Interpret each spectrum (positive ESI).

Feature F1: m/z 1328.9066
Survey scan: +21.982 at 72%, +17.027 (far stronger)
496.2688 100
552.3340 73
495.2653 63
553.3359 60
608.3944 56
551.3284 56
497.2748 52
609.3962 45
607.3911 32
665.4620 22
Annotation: No annotation. Retention 14.3 min. CE 30.

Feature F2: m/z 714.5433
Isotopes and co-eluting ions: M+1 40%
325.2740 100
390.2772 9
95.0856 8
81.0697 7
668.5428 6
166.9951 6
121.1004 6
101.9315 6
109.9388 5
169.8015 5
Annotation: Composition C40H77NO7P+; not identified further. Retention 14.4 min. CE 30.

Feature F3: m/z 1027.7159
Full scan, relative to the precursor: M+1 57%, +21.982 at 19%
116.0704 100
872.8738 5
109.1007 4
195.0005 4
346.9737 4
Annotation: Unassigned. Retention 14.4 min. CE 30.

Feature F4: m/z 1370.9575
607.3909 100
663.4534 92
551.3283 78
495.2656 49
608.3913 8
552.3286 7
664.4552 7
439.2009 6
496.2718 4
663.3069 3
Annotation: No annotation. Retention 14.3 min. CE 30.

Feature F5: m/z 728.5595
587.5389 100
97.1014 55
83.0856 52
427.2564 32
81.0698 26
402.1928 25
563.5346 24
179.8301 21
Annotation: Main product ions: 587.5389 C39H71O3+, 97.1014 C7H13+, 83.0856 C6H11+, 81.0698 C6H9+. Composition C41H79NO7P+; not identified further. Retention 14.3 min. CE 30.

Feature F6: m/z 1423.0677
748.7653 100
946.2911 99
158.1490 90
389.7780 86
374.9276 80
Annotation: No confident match or formula. Retention 14.3 min. CE 30.

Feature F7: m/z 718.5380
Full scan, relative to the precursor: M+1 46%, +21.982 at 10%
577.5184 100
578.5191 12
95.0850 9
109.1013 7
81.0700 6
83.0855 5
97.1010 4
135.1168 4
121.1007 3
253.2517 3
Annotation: Main product ions: 577.5184 C37H69O4+, 109.1013 C8H13+, 95.0850 C7H11+, 81.0700 C6H9+. phosphatidylethanolamine; PE 34:1; C39H76NO8P; [M+H]+. Retention 14.4 min. CE 30.

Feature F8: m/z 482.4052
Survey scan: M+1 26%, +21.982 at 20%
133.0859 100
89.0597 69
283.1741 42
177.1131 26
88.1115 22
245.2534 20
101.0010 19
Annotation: Composition C25H56NO7+; not identified further. Retention 14.3 min. CE 30.

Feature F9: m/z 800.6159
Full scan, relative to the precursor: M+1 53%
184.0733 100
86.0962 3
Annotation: Likely formula C45H86NO8P ([M+H]+, ion C45H87NO8P+). Likely class: Glycerophospholipids. Retention 14.3 min. CE 30.

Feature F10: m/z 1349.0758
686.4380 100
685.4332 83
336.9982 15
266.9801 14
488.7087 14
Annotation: No annotation. Retention 14.4 min. CE 30.

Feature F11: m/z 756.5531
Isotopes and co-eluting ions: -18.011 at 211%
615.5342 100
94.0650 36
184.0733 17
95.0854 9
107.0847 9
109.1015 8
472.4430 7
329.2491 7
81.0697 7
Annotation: Composition C42H79NO8P+; not identified further. Likely class: Glycerophospholipids. Retention 14.2 min. CE 30.

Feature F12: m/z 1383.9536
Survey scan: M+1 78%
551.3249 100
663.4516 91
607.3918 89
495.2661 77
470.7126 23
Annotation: Unknown. Retention 14.3 min. CE 30.

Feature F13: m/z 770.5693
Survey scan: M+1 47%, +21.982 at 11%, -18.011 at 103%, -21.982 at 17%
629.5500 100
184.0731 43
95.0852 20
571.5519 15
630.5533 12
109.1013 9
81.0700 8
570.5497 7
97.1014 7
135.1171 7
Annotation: Main product ions: 629.5500 C41H73O4+, 184.0731 C5H15NO4P+, 109.1013 C8H13+, 95.0852 C7H11+. Composition C43H81NO8P+; not identified further. Retention 14.4 min. CE 30.

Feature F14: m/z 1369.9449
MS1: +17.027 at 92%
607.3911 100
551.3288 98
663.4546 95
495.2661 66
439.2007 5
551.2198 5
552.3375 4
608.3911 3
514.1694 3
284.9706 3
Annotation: Unknown. Retention 14.3 min. CE 30.

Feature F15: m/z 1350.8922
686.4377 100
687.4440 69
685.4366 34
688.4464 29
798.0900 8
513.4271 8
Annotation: Not annotated. Retention 14.3 min. CE 30.

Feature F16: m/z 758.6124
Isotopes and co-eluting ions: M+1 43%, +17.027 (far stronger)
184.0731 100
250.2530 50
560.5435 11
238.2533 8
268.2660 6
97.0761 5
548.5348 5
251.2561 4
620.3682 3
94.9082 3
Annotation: Unassigned. Retention 14.3 min. CE 30.

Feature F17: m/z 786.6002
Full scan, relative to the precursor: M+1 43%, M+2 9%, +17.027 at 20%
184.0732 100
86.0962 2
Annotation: [M+H]+ of PC 36:2, C44H84NO8P (rule-based lipid annotation). Retention 14.3 min. CE 30.

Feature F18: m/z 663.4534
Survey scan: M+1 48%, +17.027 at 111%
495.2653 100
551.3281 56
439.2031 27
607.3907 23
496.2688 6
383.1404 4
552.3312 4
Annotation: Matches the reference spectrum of Tris(2,4-di-tert-butylphenyl)phosphate. Formula C42H63O4P, ion [M+H]+, structure CC(C)(C)c1ccc(OP(=O)(Oc2ccc(C(C)(C)C)cc2C(C)(C)C)Oc2ccc(C(C)(C)C)cc2C(C)(C)C)c(C(C)(C)C)c1. Regioisomers cannot be ruled out by MS2. Retention 14.4 min. CE 30.

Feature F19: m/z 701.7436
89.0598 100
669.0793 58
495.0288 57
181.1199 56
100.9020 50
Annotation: Unknown. Retention 14.3 min. CE 30.

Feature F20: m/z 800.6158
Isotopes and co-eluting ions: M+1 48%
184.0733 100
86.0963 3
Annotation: Likely formula C45H86NO8P ([M+H]+, ion C45H87NO8P+). Likely class: Glycerophospholipids. Retention 14.4 min. CE 30.

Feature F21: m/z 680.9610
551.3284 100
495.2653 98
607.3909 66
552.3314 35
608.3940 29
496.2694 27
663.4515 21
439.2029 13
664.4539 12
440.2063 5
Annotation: No confident match or formula. Retention 14.3 min. CE 30.

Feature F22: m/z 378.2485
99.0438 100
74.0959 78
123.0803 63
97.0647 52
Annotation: Composition C18H36NO7+; not identified further. Retention 14.4 min. CE 30.

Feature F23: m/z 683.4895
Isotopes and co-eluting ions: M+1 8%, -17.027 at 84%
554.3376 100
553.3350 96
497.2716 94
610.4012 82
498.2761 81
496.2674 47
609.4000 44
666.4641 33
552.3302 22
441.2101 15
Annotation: Not annotated. Retention 14.3 min. CE 30.

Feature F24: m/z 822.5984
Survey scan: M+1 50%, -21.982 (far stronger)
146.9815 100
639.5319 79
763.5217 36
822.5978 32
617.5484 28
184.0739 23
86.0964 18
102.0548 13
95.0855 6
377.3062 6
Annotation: Ion formula probably C45H86NNaO8P+. Retention 14.4 min. CE 30.

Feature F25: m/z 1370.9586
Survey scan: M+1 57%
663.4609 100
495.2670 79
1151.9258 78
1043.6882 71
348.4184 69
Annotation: Unassigned. Retention 14.4 min. CE 30.

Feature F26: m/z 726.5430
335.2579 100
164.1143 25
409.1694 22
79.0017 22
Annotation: Assigned ions: 335.2579 C21H35O3+, 79.0017 CH3O4+. Composition C41H77NO7P+; not identified further. Likely class: Glycerophospholipids. Retention 14.3 min. CE 30.

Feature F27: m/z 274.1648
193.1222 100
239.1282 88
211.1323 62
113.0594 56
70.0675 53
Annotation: Assigned ions: 239.1282 C13H19O4+, 211.1323 C12H19O3+, 193.1222 C12H17O2+, 113.0594 C6H9O2+. Composition C13H24NO5+; not identified further. Retention 14.4 min. CE 30.

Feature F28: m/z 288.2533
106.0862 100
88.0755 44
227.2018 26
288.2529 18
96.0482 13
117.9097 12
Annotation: Fragment formulas: 106.0862 C4H12NO2+, 88.0755 C4H10NO+. [M+H]+ of C16H33NO3: Lauryl diethanolamide, CCCCCCCCCCCC(=O)N(CCO)CCO, or an isomer much like it. Retention 14.4 min. CE 30.
Possible structures for C16H33NO3 [M+H]+ (probability): 0.16 Lauryl diethanolamide, CCCCCCCCCCCC(=O)N(CCO)CCO; 0.84 something else

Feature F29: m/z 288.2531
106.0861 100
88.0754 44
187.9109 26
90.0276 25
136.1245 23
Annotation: Likely formula C16H33NO3 ([M+H]+, ion C16H34NO3+). Retention 14.3 min. CE 30.
Possible structures for C16H33NO3 [M+H]+ (probability): 0.32 Lauryl diethanolamide, CCCCCCCCCCCC(=O)N(CCO)CCO; 0.68 something else

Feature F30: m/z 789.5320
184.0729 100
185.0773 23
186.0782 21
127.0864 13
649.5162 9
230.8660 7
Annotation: No annotation. Retention 14.3 min. CE 30.

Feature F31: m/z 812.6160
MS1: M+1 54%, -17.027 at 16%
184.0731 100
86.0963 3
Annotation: [M+H]+ of PC 38:3, C46H86NO8P. Retention 14.4 min. CE 30.

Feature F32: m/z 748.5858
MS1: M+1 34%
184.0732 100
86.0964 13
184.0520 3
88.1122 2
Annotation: Fragments: 184.0732 C5H15NO4P+, 86.0964 C5H12N+. Lipid: PC 33:0 (C41H82NO8P, [M+H]+). Only the total of carbons and double bonds is known. Retention 14.3 min. CE 30.

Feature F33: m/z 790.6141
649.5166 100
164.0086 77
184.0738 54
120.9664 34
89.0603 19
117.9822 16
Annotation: No annotation. Retention 14.3 min. CE 30.

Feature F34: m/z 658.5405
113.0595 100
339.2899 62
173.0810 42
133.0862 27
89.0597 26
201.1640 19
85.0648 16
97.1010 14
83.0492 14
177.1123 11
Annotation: Assigned ions: 201.1640 C15H21+, 173.0810 C8H13O4+, 113.0595 C6H9O2+, 97.1010 C7H13+, 85.0648 C5H9O+, 83.0492 C5H7O+. Likely formula C41H68O5 ([M+NH4]+, ion C41H72NO5+). Retention 14.3 min. CE 30.

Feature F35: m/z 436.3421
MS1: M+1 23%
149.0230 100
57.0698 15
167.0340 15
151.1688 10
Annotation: Likely formula C26H42O4 ([M+NH4]+, ion C26H46NO4+). Likely class: Benzene and substituted derivatives. Retention 14.4 min. CE 30.
Possible structures for C26H42O4 [M+NH4]+ (probability): 0.10 Dinonyl phthalate, CCCCCCCCCOC(=O)c1ccccc1C(=O)OCCCCCCCCC; 0.05 bis(2-ethylheptyl) benzene-1,2-dicarboxylate, CCCCCC(CC)COC(=O)c1ccccc1C(=O)OCC(CC)CCCCC; 0.05 Di(2,6-dimethyl-4-heptyl) phthalate, CC(C)CC(CC(C)C)OC(=O)c1ccccc1C(=O)OC(CC(C)C)CC(C)C; 0.04 dinonan-2-yl benzene-1,3-dicarboxylate, CCCCCCCC(C)OC(=O)c1cccc(C(=O)OC(C)CCCCCCC)c1; 0.76 something else

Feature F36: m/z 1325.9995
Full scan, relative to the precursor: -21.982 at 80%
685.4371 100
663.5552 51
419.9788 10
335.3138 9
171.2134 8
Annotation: No confident match or formula. Retention 14.4 min. CE 30.

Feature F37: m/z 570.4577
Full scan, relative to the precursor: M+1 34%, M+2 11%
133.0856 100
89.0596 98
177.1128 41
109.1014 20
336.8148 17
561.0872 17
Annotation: Likely formula C29H60O9 ([M+NH4]+, ion C29H64NO9+). Retention 14.4 min. CE 30.
Possible structures for C29H60O9 [M+NH4]+ (probability): 0.26 CCCCCCCCCCCC(C)OCCOCCOCCOCCOCCOCCOCCOCCO; 0.14 CCCCCCCCCCCCCOCCOCCOCCOCCOCCOCCOCCOCCO; 0.04 CCCCCCCCCCC(CC)OCCOCCOCCOCCOCCOCCOCCOCCO (in silico); 0.03 CCCCCCC(CCCCCC)OCCOCCOCCOCCOCCOCCOCCOCCO (in silico); 0.53 something else

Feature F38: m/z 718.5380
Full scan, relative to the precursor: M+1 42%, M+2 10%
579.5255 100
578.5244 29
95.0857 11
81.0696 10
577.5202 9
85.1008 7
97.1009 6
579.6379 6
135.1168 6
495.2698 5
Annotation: Fragments: 95.0857 C7H11+, 85.1008 C6H13+, 81.0696 C6H9+. Composition C39H77NO8P+; not identified further. Likely class: Glycerophospholipids. Retention 14.3 min. CE 30.

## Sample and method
Sample origin: Caenorhabditis elegans
MS platform: Thermo Orbitrap ID-X Tribrid
Material: whole worms (day 1 adults)
Genotype: osm-8(dr170) mutant
Medium: NGM plates with OP50, 51 mM NaCl
Time: day 1 adult
Method: positive mode lipidomics, C18
Run details: sample source: C.Elegans tissue
Project: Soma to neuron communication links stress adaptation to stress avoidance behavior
